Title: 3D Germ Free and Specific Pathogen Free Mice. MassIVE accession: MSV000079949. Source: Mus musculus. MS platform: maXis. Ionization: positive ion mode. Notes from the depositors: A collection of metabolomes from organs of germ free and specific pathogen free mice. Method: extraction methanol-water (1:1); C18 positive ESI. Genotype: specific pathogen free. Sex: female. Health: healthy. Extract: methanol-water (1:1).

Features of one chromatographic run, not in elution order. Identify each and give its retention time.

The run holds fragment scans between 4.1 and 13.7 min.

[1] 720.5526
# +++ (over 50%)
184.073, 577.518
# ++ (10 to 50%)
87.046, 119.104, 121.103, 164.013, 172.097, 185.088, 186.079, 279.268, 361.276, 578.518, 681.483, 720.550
Tentative composition C39H79NO8P+. Class: Glycerophospholipids. Observed at 10.5 min.

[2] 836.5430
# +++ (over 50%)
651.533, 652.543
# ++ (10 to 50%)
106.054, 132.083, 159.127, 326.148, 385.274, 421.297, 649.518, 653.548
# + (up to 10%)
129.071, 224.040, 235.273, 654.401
PS 40:6, C46H78NO10P, [M+H]+; phosphatidylserine by its class-specific fragments. Observed at 5.8 min.

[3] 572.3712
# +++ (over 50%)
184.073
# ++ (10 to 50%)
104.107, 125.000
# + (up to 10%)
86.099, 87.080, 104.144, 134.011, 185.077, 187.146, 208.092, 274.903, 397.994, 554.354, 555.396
Lipid: LPC 22:4 (C30H54NO7P, [M+H]+). Observed at 7.1 min.

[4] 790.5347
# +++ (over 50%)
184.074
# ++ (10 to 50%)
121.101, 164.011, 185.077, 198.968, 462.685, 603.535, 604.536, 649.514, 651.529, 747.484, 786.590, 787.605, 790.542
Tentative composition C45H77NO8P+. Observed at 10.9 min.

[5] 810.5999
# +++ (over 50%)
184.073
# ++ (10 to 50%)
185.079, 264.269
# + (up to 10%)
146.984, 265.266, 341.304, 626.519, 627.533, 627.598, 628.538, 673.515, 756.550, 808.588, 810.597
[M+H]+ of PC 38:4, C46H84NO8P. Observed at 7.8 min.

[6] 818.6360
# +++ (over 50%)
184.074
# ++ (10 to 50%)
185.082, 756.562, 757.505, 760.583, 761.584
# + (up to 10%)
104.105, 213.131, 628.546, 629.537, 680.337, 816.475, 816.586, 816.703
Ion formula C47H90NNaO6P+; adduct and structure open. This ion alone may not settle the call. Observed at 9.4 min.

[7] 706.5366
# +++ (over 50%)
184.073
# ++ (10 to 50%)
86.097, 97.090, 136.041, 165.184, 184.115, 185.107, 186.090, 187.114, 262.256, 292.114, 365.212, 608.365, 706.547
[M+H]+ of PC 30:0, C38H76NO8P (rule-based lipid annotation). Observed at 7.7 min.

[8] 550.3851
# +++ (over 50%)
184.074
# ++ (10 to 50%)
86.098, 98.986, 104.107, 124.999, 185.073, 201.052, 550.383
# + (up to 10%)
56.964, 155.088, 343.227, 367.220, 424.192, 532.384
lysophosphatidylcholine; LPC 20:1; C28H56NO7P; [M+H]+. Observed at 7.6 min.

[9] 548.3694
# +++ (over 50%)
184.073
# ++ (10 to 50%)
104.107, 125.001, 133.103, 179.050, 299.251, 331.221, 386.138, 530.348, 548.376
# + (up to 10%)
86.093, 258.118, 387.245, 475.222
Level 3: LPC 20:2 | C28H54NO7P | [M+H]+. Observed at 7.1 min.

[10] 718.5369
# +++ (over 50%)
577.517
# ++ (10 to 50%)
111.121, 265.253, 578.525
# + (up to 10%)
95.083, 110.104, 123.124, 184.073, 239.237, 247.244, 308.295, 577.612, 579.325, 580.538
Ion formula C39H77NO8P+; adduct and structure open. Class: Glycerophospholipids. Observed at 8.1 min.
